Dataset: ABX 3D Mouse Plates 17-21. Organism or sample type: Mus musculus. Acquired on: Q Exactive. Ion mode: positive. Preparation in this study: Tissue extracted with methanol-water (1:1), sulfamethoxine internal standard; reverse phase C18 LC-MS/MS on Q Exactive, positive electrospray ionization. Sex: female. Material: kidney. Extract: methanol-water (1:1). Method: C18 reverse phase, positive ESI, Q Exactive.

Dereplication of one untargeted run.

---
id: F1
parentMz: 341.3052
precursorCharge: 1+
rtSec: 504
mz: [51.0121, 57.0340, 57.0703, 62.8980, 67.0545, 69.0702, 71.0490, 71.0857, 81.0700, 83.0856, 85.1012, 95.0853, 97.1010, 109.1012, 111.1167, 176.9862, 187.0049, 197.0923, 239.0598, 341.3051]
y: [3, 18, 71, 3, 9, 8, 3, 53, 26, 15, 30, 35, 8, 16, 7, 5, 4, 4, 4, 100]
label: [null, "C3H5O+", "C4H9+", null, "C5H7+", "C5H9+", "C4H7O+", "C5H11+", "C6H9+", "C6H11+", "C6H13+", "C7H11+", "C7H13+", "C8H13+", "C8H15+", null, null, null, null, "precursor"]
Call: Composition C21H41O3+; not identified further. Likely class: Glycerolipids. Estimated probability 1.00.

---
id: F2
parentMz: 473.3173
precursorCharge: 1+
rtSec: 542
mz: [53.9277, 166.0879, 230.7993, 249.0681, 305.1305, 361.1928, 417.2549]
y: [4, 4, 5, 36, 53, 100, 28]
label: [null, null, null, "C13H14O3P+", "C17H22O3P+", "C21H30O3P+", "C25H38O3P+ (loss of C4H8)"]
Call: Ion C29H46O3P+, likely [M+H]+ of C29H45O3P; structure open. Likely class: Benzene and substituted derivatives. Estimated probability 0.92.
Structure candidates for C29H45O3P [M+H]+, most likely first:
- 0.25 CC(C)(C)c1ccc(OP(C)(=O)Oc2ccc(C(C)(C)C)cc2C(C)(C)C)c(C(C)(C)C)c1
- 0.14 bis(2,4-ditert-butylphenyl) methyl phosphite, COP(Oc1ccc(C(C)(C)C)cc1C(C)(C)C)Oc1ccc(C(C)(C)C)cc1C(C)(C)C
- 0.11 Cc1cc(C(C)(C)C)c(OP(O)Oc2ccc(C(C)(C)C)cc2C(C)(C)C)c(C(C)(C)C)c1
- 0.50 none of these

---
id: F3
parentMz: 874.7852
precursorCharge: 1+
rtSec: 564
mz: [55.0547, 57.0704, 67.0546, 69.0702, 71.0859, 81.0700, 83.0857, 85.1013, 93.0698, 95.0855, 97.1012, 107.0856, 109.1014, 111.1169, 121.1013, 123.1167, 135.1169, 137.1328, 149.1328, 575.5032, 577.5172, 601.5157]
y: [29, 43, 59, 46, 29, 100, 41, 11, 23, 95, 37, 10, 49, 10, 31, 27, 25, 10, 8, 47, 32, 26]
label: ["C4H7+", "C4H9+", "C5H7+", "C5H9+", "C5H11+", "C6H9+", "C6H11+", "C6H13+", "C7H9+", "C7H11+", "C7H13+", "C8H11+", "C8H13+", "C8H15+", "C9H13+", "C9H15+", "C10H15+", "C10H17+", "C11H17+", "C37H67O4+", "C37H69O4+", null]
Call: Lipid: TG 52:3 (C55H100O6, [M+NH4]+). Sum composition; the individual chains are not resolved.

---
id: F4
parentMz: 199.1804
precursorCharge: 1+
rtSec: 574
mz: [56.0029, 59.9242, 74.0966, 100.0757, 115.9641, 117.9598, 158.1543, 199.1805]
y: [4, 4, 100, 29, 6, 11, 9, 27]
label: [null, null, "C4H12N+", "C5H10NO+ (loss of C6H13N)", null, null, "C9H20NO+ (loss of C2H3N)", "precursor"]
Call: Ion C11H23N2O+, likely [M+H]+ of C11H22N2O; structure open. Likely class: Organic carbonic acids and derivatives. Estimated probability 0.98.
Structure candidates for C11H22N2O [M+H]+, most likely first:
- 0.35 3-cyclohexyl-1,1-diethylurea, CCN(CC)C(=O)NC1CCCCC1
- 0.65 none of these

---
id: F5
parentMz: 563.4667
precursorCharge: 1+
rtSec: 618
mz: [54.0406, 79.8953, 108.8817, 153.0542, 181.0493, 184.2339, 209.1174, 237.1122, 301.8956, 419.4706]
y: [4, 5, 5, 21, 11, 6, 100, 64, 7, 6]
label: [null, null, null, "C8H9O3+", "C9H9O4+", null, "C12H17O3+", "C13H17O4+", null, null]
Call: Ion C35H63O5+, likely [M+H]+ of C35H62O5; structure open. Estimated probability 0.94.

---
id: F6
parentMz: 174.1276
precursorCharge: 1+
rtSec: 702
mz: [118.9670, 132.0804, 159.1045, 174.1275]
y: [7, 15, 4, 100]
label: [null, "C9H10N+ (loss of C3H6)", "C11H13N+•", "precursor"]
Call: Ion C12H16N+, likely [M+H]+ of C12H15N; structure open. Estimated probability 0.90.
Structure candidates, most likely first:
- 0.04 3-methyl-4-propan-2-yl-1H-isoindole, CC1=NCc2cccc(C(C)C)c21 as [M+H]+
- 0.03 6-(3-methylphenyl)-2,3,4,5-tetrahydropyridine, Cc1cccc(C2=NCCCC2)c1 as [M+H]+
- 0.03 Pentedrone, CCCC(NC)C(=O)c1ccccc1 as [M+H-H2O]+
- 0.90 none of these

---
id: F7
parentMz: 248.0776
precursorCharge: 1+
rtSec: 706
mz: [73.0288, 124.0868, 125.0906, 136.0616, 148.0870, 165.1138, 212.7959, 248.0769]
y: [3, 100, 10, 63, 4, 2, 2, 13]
label: [null, null, null, "C5H6N5+", null, null, null, "precursor"]
Call: Best formula C10H9N5O3 as [M+H]+; not identified further.

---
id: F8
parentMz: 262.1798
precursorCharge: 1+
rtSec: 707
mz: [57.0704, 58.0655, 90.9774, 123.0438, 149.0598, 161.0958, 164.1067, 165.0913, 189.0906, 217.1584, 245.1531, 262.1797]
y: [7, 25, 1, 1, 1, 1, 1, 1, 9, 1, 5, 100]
label: ["C4H9+", "C3H8N+", null, "C7H7O2+", null, "C11H13O+", null, null, "C12H13O2+ (loss of C4H11N)", "C15H21O+ (loss of CH3NO)", "C16H21O2+ (loss of NH3)", "precursor"]
Call: Composition C16H24NO2+; not identified further. Estimated probability 1.00.

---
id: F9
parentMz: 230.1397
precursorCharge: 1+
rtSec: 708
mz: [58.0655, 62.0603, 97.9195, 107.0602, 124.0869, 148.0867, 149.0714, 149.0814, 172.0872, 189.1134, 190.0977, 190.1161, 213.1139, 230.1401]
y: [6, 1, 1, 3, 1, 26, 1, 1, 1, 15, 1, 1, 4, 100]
label: ["C3H8N+", null, null, "C6H7N2+", null, "C8H10N3+ (loss of C4H6N2)", null, "C7H9N4+ (loss of C5H7N)", "C10H10N3+ (loss of C2H6N2)", "C10H13N4+ (loss of C2H3N)", null, null, "C12H13N4+ (loss of NH3)", "precursor"]
Call: Composition C12H16N5+; not identified further. Likely class: Diazines. Estimated probability 1.00.
